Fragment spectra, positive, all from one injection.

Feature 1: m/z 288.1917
55.0545  4 "C4H7+"; 69.0698  7 "C5H9+"; 70.0651  6 "C4H8N+"; 72.0807  73 "C4H10N+"; 84.0804  3; 86.0963  100 "C5H12N+"; 91.0655  2; 130.0859  3; 150.0551  3; 171.1494  6;
175.1076  9 "C7H15N2O3+"; 185.1649  33 "C10H21N2O+"; 189.1228  3 "C8H17N2O3+ (C5H9NO lost)"; 199.1440  5; 210.0759  2; 213.1595  23; 238.9012  2; 288.1941  4 "precursor"
Call: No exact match. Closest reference: Leucylvaline, CC(C)CC(N)C(=O)NC(C(=O)O)C(C)C ([M+H]+ 231.1703), shifted by +57.0215 (+C2H3NO). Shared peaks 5, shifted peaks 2. Formula C13H25N3O4, [M+H]+. Treat the relationship as a lead only. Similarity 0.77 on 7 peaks. It comes off at 122 s.

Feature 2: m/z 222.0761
58.0653  6; 91.0541  4 "C7H7+"; 119.0491  5 "C8H7O+"; 134.0598  4 "C8H8NO+ (C3H4O3 lost)"; 135.0437  3 "C8H7O2+ (C3H5NO2 lost)"; 144.0439  3 "C9H6NO+ (C2H6O3 lost)"; 162.0549  100 "C9H8NO2+ (C2H4O2 lost)"; 163.0387  2; 178.1224  4; 190.0497  10;
222.0774  4 "precursor"
Call: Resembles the [M+H]+ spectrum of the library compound (O=C(O)CCN1Cc2ccccc2C1=O, m/z 206.0812); the precursor differs by +O. 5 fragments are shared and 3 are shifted. Likely C11H11NO4, observed as [M+H]+. Treat the relationship as a lead only. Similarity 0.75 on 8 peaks. It comes off at 248 s.

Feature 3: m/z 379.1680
57.0701  3 "C4H9+"; 61.0108  3 "C2H5S+"; 67.0543  4 "C5H7+"; 69.0699  3 "C5H9+"; 72.0443  15 "C3H6NO+"; 73.0284  3 "C3H5O2+"; 81.0696  4 "C6H9+"; 84.0804  3 "C5H10N+"; 85.0648  6 "C5H9O+"; 86.0962  2;
88.0214  17 "C3H6NS+"; 91.0542  62 "C7H7+"; 93.0699  2; 95.0489  5 "C6H7O+"; 95.0857  3 "C7H11+"; 99.0555  13 "C4H7N2O+"; 113.0596  8 "C6H9O2+"; 114.0371  9 "C5H8NS+"; 124.0756  6 "C7H10NO+"; 130.0862  2;
132.0478  14 "C5H10NOS+"; 142.0863  18 "C7H12NO2+"; 159.0585  19 "C6H11N2OS+"; 184.0965  7 "C9H14NO3+"; 243.1157  3 "C11H19N2O2S+"; 261.1263  8 "C11H21N2O3S+"; 277.1002  3 "C14H17N2O2S+"; 379.1680  100 "precursor"
Call: Ion formula C19H27N2O4S+; adduct and structure open. Estimated probability 0.91. It comes off at 308 s.
Chance of each structure for C19H28N2O5S [M+H-H2O]+: CC(C)(CO)C(O)C(=O)NCCC(=O)NCCSC(=O)Cc1ccccc1 (in silico): 0.13; something else: 0.87

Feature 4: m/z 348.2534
55.0545  8 "C4H7+"; 60.0445  13 "C2H6NO+"; 67.0543  11 "C5H7+"; 79.0541  9 "C6H7+"; 81.0699  30 "C6H9+"; 84.0807  9 "C5H10N+"; 91.0541  9 "C7H7+"; 93.0698  17 "C7H9+"; 95.0854  51 "C7H11+"; 97.0890  7;
105.0699  12 "C8H9+"; 107.0853  21 "C8H11+"; 108.0807  11 "C7H10N+"; 109.1012  28 "C8H13+"; 119.0854  16 "C9H11+"; 121.1012  36 "C9H13+"; 126.0913  33 "C7H12NO+"; 133.1011  27 "C10H13+"; 145.1007  8 "C11H13+"; 147.1170  16 "C11H15+";
161.1325  8 "C12H17+"; 173.1171  8 "C9H17O3+"; 173.1324  12 "C13H17+"; 189.1640  15 "C14H21+"; 229.1950  28 "C17H25+"; 257.1886  15; 275.2001  46 "C18H27O2+ (C3H7NO lost)"; 348.2530  100 "precursor"
Call: Ion formula C21H34NO3+; adduct and structure open. Estimated probability 0.98. It comes off at 354 s.

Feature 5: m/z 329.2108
55.0544  12 "C4H7+"; 59.0493  38 "C3H7O+"; 67.0543  28 "C5H7+"; 69.0698  17 "C5H9+"; 79.0541  12 "C6H7+"; 81.0698  34 "C6H9+"; 93.0698  14 "C7H9+"; 95.0854  48 "C7H11+"; 107.0855  15 "C8H11+"; 109.1009  19 "C8H13+";
131.0855  13 "C10H11+"; 133.1009  9 "C10H13+"; 145.1010  14 "C11H13+"; 155.0855  24 "C12H11+"; 157.1014  11 "C12H13+"; 169.1008  12 "C13H13+"; 183.1166  9 "C14H15+"; 189.1273  8 "C13H17O+"; 195.1169  13 "C15H15+"; 211.1474  19 "C16H19+";
236.1549  12 "C18H20+•"; 251.1787  28 "C19H23+ (C2H6O3 lost)"; 269.1896  100 "C19H25O+ (C2H4O2 lost)"; 275.1994  9 "C18H27O2+ (C3H2O lost)"; 279.2315  35; 293.2109  9; 311.1995  74 "C21H27O2+ (H2O lost)"; 329.2110  48 "precursor"
Call: Ion formula C21H29O3+; adduct and structure open. Estimated probability 1.00. It comes off at 380 s.

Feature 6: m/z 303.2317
67.0543  4 "C5H7+"; 69.0701  3 "C5H9+"; 81.0698  10 "C6H9+"; 83.0860  3 "C6H11+"; 91.0541  6 "C7H7+"; 93.0698  9 "C7H9+"; 95.0855  8 "C7H11+"; 105.0698  7 "C8H9+"; 107.0854  12 "C8H11+"; 109.1009  5 "C8H13+";
119.0853  4 "C9H11+"; 121.1010  4 "C9H13+"; 133.1011  6 "C10H13+"; 135.1168  6 "C10H15+"; 147.1167  6 "C11H15+"; 149.0959  3 "C10H13O+"; 153.0909  5 "C9H13O2+"; 159.1173  3 "C12H15+"; 161.0958  4 "C11H13O+"; 161.1320  8 "C12H17+";
163.1114  13 "C11H15O+"; 180.1016  11; 189.1266  5 "C13H17O+"; 231.1031  3; 273.2236  4; 285.2195  6; 303.2315  100 "precursor"
Call: Ion formula C20H31O2+; adduct and structure open. Estimated probability 1.00. It comes off at 428 s.

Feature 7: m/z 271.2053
67.0543  10 "C5H7+"; 79.0540  5 "C6H7+"; 81.0697  16 "C6H9+"; 91.0645  5; 93.0698  7 "C7H9+"; 95.0854  16 "C7H11+"; 105.0697  6 "C8H9+"; 107.0857  9 "C8H11+"; 109.1013  50 "C8H13+"; 119.0856  6 "C9H11+";
121.1013  5 "C9H13+"; 135.1162  5 "C10H15+"; 143.0853  4 "C11H11+"; 145.1007  8 "C11H13+"; 147.0799  5 "C10H11O+"; 147.1172  5 "C11H15+"; 159.1165  6 "C12H15+"; 161.1321  6 "C12H17+"; 169.1011  8 "C13H13+"; 189.1273  10 "C13H17O+ (C6H10 lost)";
197.1320  5 "C15H17+ (C4H10O lost)"; 203.1430  8 "C14H19O+ (C5H8 lost)"; 215.1435  8 "C15H19O+ (C4H8 lost)"; 222.0856  4; 227.1787  21 "C17H23+ (C2H4O lost)"; 243.2103  5 "C18H27+ (CO lost)"; 271.2052  100 "precursor"
Call: Ion formula C19H27O+; adduct and structure open. Estimated probability 0.99. It comes off at 433 s.

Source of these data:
Organism or sample type: Mus musculus
Acquired on: Q Exactive
Sample: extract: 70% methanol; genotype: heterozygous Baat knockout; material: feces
Title: BAAT knockout mouse metabolome
Repository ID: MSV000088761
